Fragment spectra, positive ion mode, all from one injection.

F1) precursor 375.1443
375.1440 ... 10 (C20H23O7+ (precursor))
214.0486 ... 4
212.0637 ... 10
211.0602 ... 100 (C10H11O5+)
199.0240 ... 3
197.0408 ... 3
196.0366 ... 30 (C9H8O5+•)
192.0733 ... 3
191.0704 ... 23 (C11H11O3+)
178.0268 ... 9
168.0422 ... 5
163.0751 ... 4 (C10H11O2+)
150.0308 ... 14 (C8H6O3+•)
-> Level 3: related to the [M+H]+ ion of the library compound, COc1ccc(C=CC(=O)c2ccc(OC)cc2OC)c(OC)c1, with +CH2O2 (+46.0055 Da). So [M+H]+ of C20H22O7. The link is tentative. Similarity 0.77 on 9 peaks. It comes off at 5.1 min.

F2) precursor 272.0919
272.0915 ... 14 (C15H14NO4+ (precursor))
258.0718 ... 12
257.0684 ... 100 (C14H11NO4+•)
242.0449 ... 7 (C13H8NO4+)
229.0741 ... 4
228.0660 ... 2
214.0502 ... 6 (C12H8NO3+)
-> Ion C15H14NO4+, likely [M+H]+ of C15H13NO4; structure open. It comes off at 5.2 min.

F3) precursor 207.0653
207.0652 ... 100 (C11H11O4+ (precursor))
193.0452 ... 7
192.0418 ... 88 (C10H8O4+•)
191.0341 ... 12 (C10H7O4+)
165.0497 ... 5
164.0467 ... 66 (C9H8O3+•)
163.0755 ... 17 (C10H11O2+)
163.0390 ... 38 (C9H7O3+)
162.0310 ... 10 (C9H6O3+•)
151.0754 ... 27 (C9H11O2+)
149.0231 ... 51 (C8H5O3+)
148.0516 ... 16 (C9H8O2+•)
146.0359 ... 7
136.0513 ... 4
135.0439 ... 10 (C8H7O2+)
134.0356 ... 6
133.0644 ... 5 (C9H9O+)
133.0284 ... 5 (C8H5O2+)
121.0645 ... 29 (C8H9O+)
121.0287 ... 6 (C7H5O2+)
118.0412 ... 6
91.0542 ... 9
-> Putatively Citropten (C11H10O4, [M+H]+): COc1cc(OC)c2ccc(=O)oc2c1. Class: Phenylpropanoids and polyketides / Coumarins and derivatives. It comes off at 5.1 min.

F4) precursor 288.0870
288.0869 ... 12 (C15H14NO5+ (precursor))
274.0668 ... 14
273.0634 ... 100 (C14H11NO5+•)
245.0686 ... 5
230.0448 ... 5 (C12H8NO4+)
216.0655 ... 3
-> Ion C15H14NO5+, likely [M+H]+ of C15H13NO5; structure open. It comes off at 5.1 min.

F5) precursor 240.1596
222.1491 ... 83 (C13H20NO2+)
204.1378 ... 21 (C13H18NO+)
196.1697 ... 37 (C12H22NO+)
194.1538 ... 58 (C12H20NO+)
180.1383 ... 100 (C11H18NO+)
176.1436 ... 47 (C12H18N+)
166.1588 ... 16 (C11H20N+)
166.0864 ... 48 (C9H12NO2+)
162.1276 ... 23 (C11H16N+)
152.1072 ... 13 (C9H14NO+)
150.1283 ... 16 (C10H16N+)
149.1328 ... 20 (C11H17+)
138.0913 ... 91 (C8H12NO+)
137.1323 ... 20 (C10H17+)
135.1163 ... 15 (C10H15+)
123.0672 ... 22 (C7H9NO+•)
121.0989 ... 15
109.1011 ... 16 (C8H13+)
107.0850 ... 14 (C8H11+)
100.0760 ... 32 (C5H10NO+)
95.0867 ... 21
81.0699 ... 14 (C6H9+)
-> Ion C13H22NO3+, likely [M+H]+ of C13H21NO3; structure open. It comes off at 5.1 min.

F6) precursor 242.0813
242.0811 ... 100 (C14H12NO3+ (precursor))
228.0610 ... 4
227.0577 ... 39 (C13H9NO3+•)
224.0717 ... 1
222.1490 ... 2
214.0869 ... 1
201.0736 ... 1
200.0704 ... 14 (C12H10NO2+)
199.0627 ... 2
196.1690 ... 1
196.0758 ... 5 (C13H10NO+)
194.1540 ... 2
180.1384 ... 3
174.0899 ... 1
173.0836 ... 4
172.0766 ... 3
168.0806 ... 3 (C12H10N+)
162.1269 ... 1
144.0807 ... 1
138.0924 ... 1
-> Ion C14H12NO3+, likely [M+H]+ of C14H11NO3; structure open. Class: Quinolines and derivatives. It comes off at 5.1 min.
Possible structures for C14H11NO3 [M+H]+ (probability): 1,3-dihydroxy-N-methylacridone, Cn1c2ccccc2c(=O)c2c(O)cc(O)cc21 0.49; 3,8-dihydroxy-5-methylphenanthridin-6-one, Cn1c(=O)c2cc(O)ccc2c2ccc(O)cc21 0.06; 1,3-dihydroxy-8-methyl-10H-acridin-9-one, Cc1cccc2[nH]c3cc(O)cc(O)c3c(=O)c12 0.05; something else 0.40

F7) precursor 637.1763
391.1312 ... 3
390.1278 ... 23
389.1237 ... 100 (C20H21O8+)
375.1065 ... 3
374.1003 ... 12 (C19H18O8+•)
360.0801 ... 3
359.0763 ... 11 (C18H15O8+)
354.0948 ... 3
303.1173 ... 2
-> Ion C29H33O16+, likely [M+H]+ of C29H32O16; structure open. It comes off at 5.1 min.

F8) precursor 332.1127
332.1129 ... 28 (C17H18NO6+ (precursor))
319.0950 ... 2
318.0928 ... 14
317.0896 ... 100 (C16H15NO6+•)
303.0694 ... 5
302.0661 ... 33 (C15H12NO6+)
299.0788 ... 6
284.0554 ... 3 (C15H10NO5+)
274.0717 ... 9 (C14H12NO5+)
271.0839 ... 2
261.0587 ... 2
260.0555 ... 16 (C13H10NO5+)
259.0475 ... 3
256.0608 ... 3 (C14H10NO4+)
242.0456 ... 4
-> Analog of buxifoliadine-H (COc1c(O)ccc2c(=O)c3c(O)cc(O)c(OC)c3n(C)c12); mass difference +14.0157, +CH2. Ion C17H18NO6+, neutral C17H17NO6. The formula is firmer than the structure. It comes off at 5.1 min.

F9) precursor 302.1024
302.1024 ... 55 (C16H16NO5+ (precursor))
288.0823 ... 14
287.0788 ... 100 (C15H13NO5+•)
286.0713 ... 7 (C15H12NO5+)
273.0586 ... 3
272.0552 ... 19 (C14H10NO5+)
270.0720 ... 10
269.0683 ... 62 (C15H11NO4+•)
258.0754 ... 4 (C14H12NO4+)
257.0677 ... 3
244.0600 ... 6 (C13H10NO4+)
242.0770 ... 9
242.0489 ... 2
241.0733 ... 62 (C14H11NO3+•)
239.0579 ... 3
226.0500 ... 8 (C13H8NO3+)
213.0785 ... 4
198.0550 ... 5 (C12H8NO2+)
-> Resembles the [M+H]+ spectrum of 2-hydroxy-1,3-dimethoxy-10-methylacridin-9-one (COc1cc2c(c(OC)c1O)c(=O)c1ccccc1n2C, m/z 286.1074); the precursor differs by +O. Likely C16H15NO5, observed as [M+H]+. Suggests an extra oxygen (hydroxylated or oxidized form). The formula is firmer than the structure. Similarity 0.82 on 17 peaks. It comes off at 5.2 min.

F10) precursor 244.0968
244.0971 ... 100 (C14H14NO3+ (precursor))
229.0733 ... 21 (C13H11NO3+•)
228.0649 ... 9 (C13H10NO3+)
226.0867 ... 31 (C14H12NO2+)
216.1025 ... 7 (C13H14NO2+)
216.0654 ... 6 (C12H10NO3+)
215.0558 ... 7
214.0495 ... 8 (C12H8NO3+)
203.0547 ... 5
202.0867 ... 12 (C12H12NO2+)
202.0504 ... 68 (C11H8NO3+)
198.0929 ... 8
190.0495 ... 46 (C10H8NO3+)
183.0672 ... 6
180.0804 ... 6
178.0501 ... 6 (C9H8NO3+)
174.0555 ... 16 (C10H8NO2+)
162.0183 ... 4
156.0449 ... 6
146.0608 ... 7 (C9H8NO+)
136.0393 ... 8 (C7H6NO2+)
122.0604 ... 5 (C7H8NO+)
-> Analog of Haplamine (COc1ccc2[nH]c(=O)c3c(c2c1)OC(C)(C)C=C3); mass difference -14.0157, -CH2. That gives C14H13NO3 ([M+H]+). Likely change: one CH2 fewer (demethylated form or lower homolog). The scaffold is a hypothesis. It comes off at 5.0 min.

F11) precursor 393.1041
361.0560 ... 13
253.0724 ... 5
231.0475 ... 9
217.0473 ... 4
213.0402 ... 8
193.0517 ... 4
153.0190 ... 6 (C7H5O4+)
151.0374 ... 4
147.0301 ... 9
145.0488 ... 18 (C6H9O4+)
139.0374 ... 4
129.0184 ... 16 (C5H5O4+)
128.0423 ... 7
127.0388 ... 100 (C6H7O3+)
110.0318 ... 6
109.0281 ... 36 (C6H5O2+)
103.0391 ... 11 (C4H7O3+)
99.0431 ... 20 (C5H7O2+)
97.0283 ... 8 (C5H5O2+)
87.0086 ... 4 (C3H3O3+)
85.0283 ... 14 (C4H5O2+)
81.0335 ... 4 (C5H5O+)
-> Composition C15H21O12+; not identified further. It comes off at 5.0 min.

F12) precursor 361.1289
212.0639 ... 11
211.0602 ... 100 (C10H11O5+)
196.0371 ... 19 (C9H8O5+•)
181.0140 ... 3
177.0549 ... 3
168.0413 ... 9
167.0340 ... 4
150.0302 ... 2
-> Ion C19H21O7+, likely [M+H]+ of C19H20O7; structure open. Class: Linear 1,3-diarylpropanoids. It comes off at 5.2 min.

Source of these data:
Source given for the study: food metagenome
MS platform: maXis
Sample: extract: ethanol; method: dilution 1x
Study: GFOP - Food - Plate16 fruit/veg
